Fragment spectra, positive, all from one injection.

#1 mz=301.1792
#1 93.070;72 "C7H9+"
#2 133.101;65
#3 135.116;68 "C10H15+"
#4 153.054;94 "C8H9O3+"
#5 167.070;58 "C9H11O3+"
#6 179.070;483 "C10H11O3+"
#7 203.106;55 "C13H15O2+ loss of C6H10O"
#8 245.117;69 "C15H17O3+ loss of C4H8"
#9 246.124;232 "C15H18O3+•"
#10 301.179;999 "C19H25O3+ precursor"
Assignment: The ion is C19H25O3+. Confidence 1.00. Eluted at 5.2 min.

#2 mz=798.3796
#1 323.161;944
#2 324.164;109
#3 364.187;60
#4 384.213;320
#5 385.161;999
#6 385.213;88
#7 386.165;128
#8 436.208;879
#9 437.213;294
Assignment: No annotation. Eluted at 5.2 min.

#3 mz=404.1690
#1 88.039;56 "C3H6NO2+"
#2 135.117;83 "C10H15+"
#3 186.040;60 "C7H8NO5+"
#4 186.076;118 "C8H12NO4+"
#5 201.127;56 "C14H17O+"
#6 219.137;74 "C14H19O2+"
#7 289.143;99 "C17H21O4+"
#8 349.114;55 "C17H19NO7+•"
#9 376.174;57 "C20H26NO6+ loss of CO"
#10 404.168;999 "C21H26NO7+ precursor"
Assignment: The ion is C21H26NO7+. Confidence 0.91. Eluted at 5.2 min.

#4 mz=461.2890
#1 67.054;232 "C5H7+"
#2 85.065;840 "C5H9O+"
#3 95.049;304 "C6H7O+"
#4 113.059;865 "C6H9O2+"
#5 283.169;628 "C19H23O2+"
#6 385.236;335 "C24H33O4+ loss of C3H8O2"
#7 407.257;384 "C27H35O3+ loss of 3 H2O"
#8 425.267;772 "C27H37O4+ loss of 2 H2O"
#9 443.277;999 "C27H39O5+ loss of H2O"
#10 461.288;411 "C27H41O6+ precursor"
Assignment: The ion is C27H41O6+. Confidence 1.00. Eluted at 5.2 min.

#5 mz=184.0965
#1 123.044;43 "C7H7O2+ loss of C2H7NO"
#2 125.059;279 "C7H9O2+ loss of C2H5NO"
#3 139.075;390 "C8H11O2+ loss of CH3NO"
#4 141.054;326 "C7H9O3+ loss of C2H5N"
#5 142.058;44
#6 157.086;54 "C8H13O3+ loss of HCN"
#7 165.091;42
#8 166.085;99 "C9H12NO2+ loss of H2O"
#9 167.070;226 "C9H11O3+ loss of NH3"
#10 184.096;999 "C9H14NO3+ precursor"
Assignment: The ion is C9H14NO3+. Confidence 1.00. Eluted at 5.2 min.

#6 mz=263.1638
#1 81.070;133 "C6H9+"
#2 97.028;99 "C5H5O2+"
#3 99.044;125 "C5H7O2+"
#4 105.070;119 "C8H9+"
#5 115.039;147 "C5H7O3+"
#6 147.117;174
#7 151.075;170 "C9H11O2+"
#8 203.106;127 "C13H15O2+ loss of C3H8O"
#9 245.153;215 "C16H21O2+ loss of H2O"
#10 263.164;999 "C16H23O3+ precursor"
Assignment: The ion is C16H23O3+. Confidence 0.99. Eluted at 5.1 min.

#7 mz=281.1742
#1 95.085;413 "C7H11+"
#2 115.039;451 "C5H7O3+"
#3 119.085;590 "C9H11+"
#4 139.075;532 "C8H11O2+"
#5 165.091;397 "C10H13O2+"
#6 175.148;801 "C13H19+"
#7 217.158;567 "C15H21O+ loss of CH2O2 + H2O"
#8 235.169;927 "C15H23O2+ loss of CH2O2"
#9 245.153;999 "C16H21O2+ loss of 2 H2O"
#10 263.164;651 "C16H23O3+ loss of H2O"
Assignment: Ion C16H25O4+, likely [M+H]+ of C16H24O4; structure open. Confidence 0.96. Eluted at 5.1 min.
Possible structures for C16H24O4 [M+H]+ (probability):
- CC1CCCC=CC2CC(O)CC2C(O)C=CC(=O)O1 0.24
- CC12CCC3C(C)(C(=O)O)CCCC3(C)C1CC(=O)O2 0.03
- not listed 0.73

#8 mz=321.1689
#1 73.028;49 "C3H5O2+"
#2 145.064;127 "C10H9O+"
#3 175.075;188 "C11H11O2+"
#4 203.143;50 "C14H19O+"
#5 213.127;999 "C15H17O+"
#6 214.130;81
#7 231.137;437 "C15H19O2+ loss of C3H6O3"
#8 321.169;98 "C18H25O5+ precursor"
Assignment: Ion C18H25O5+, likely [M+H]+ of C18H24O5; structure open. Confidence 0.93. Eluted at 5.2 min.

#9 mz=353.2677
#1 67.054;727 "C5H7+"
#2 81.070;998 "C6H9+"
#3 93.070;409 "C7H9+"
#4 95.085;999 "C7H11+"
#5 107.085;356 "C8H11+"
#6 109.101;465 "C8H13+"
#7 121.101;467
#8 135.117;349 "C10H15+"
#9 261.221;810 "C18H29O+ loss of C3H8O3"
#10 283.188;389
Assignment: The ion is C21H37O4+. Likely class: Fatty Acyls. Confidence 1.00. Eluted at 5.2 min.

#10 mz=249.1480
#1 81.070;123 "C6H9+"
#2 109.101;112 "C8H13+"
#3 133.101;109
#4 145.065;600 "C10H9O+"
#5 189.164;188
#6 201.127;161 "C14H17O+ loss of CH4O2"
#7 203.143;150 "C14H19O+ loss of CH2O2"
#8 213.127;129 "C15H17O+ loss of 2 H2O"
#9 231.138;516 "C15H19O2+ loss of H2O"
#10 249.148;999 "C15H21O3+ precursor"
Assignment: The ion is C15H21O3+. Confidence 1.00. Eluted at 5.3 min.

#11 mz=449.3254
#1 85.065;510 "C5H9O+"
#2 113.059;557 "C6H9O2+"
#3 253.194;405
#4 271.205;418 "C19H27O+"
#5 283.241;548 "C21H31+"
#6 289.215;653 "C19H29O2+"
#7 373.272;252 "C24H37O3+ loss of C3H8O2"
#8 413.304;351 "C27H41O3+ loss of 2 H2O"
#9 431.314;999 "C27H43O4+ loss of H2O"
#10 449.324;668 "C27H45O5+ precursor"
Assignment: The ion is C27H45O5+. Likely class: Steroids and steroid derivatives. Confidence 1.00. Eluted at 5.2 min.

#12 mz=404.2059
#1 81.070;91 "C6H9+"
#2 107.085;115 "C8H11+"
#3 135.117;119 "C10H15+"
#4 149.132;83 "C11H17+"
#5 161.132;78 "C12H17+"
#6 186.076;75 "C8H12NO4+"
#7 189.127;67 "C13H17O+"
#8 289.142;67 "C17H21O4+"
#9 385.273;72
#10 404.208;999 "C22H30NO6+ precursor"
Assignment: The ion is C22H30NO6+. Confidence 0.94. Eluted at 5.2 min.

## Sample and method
Source: Alternaria
Instrument: Q Exactive
Preparation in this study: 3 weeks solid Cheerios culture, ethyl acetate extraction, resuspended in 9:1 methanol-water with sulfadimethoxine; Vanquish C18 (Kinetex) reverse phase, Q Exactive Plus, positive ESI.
Material: fungal culture extract
Time: 3 weeks
Extract: ethyl acetate
Method: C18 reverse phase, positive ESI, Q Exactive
Title: Chemical and Genetic Fungal Diversity
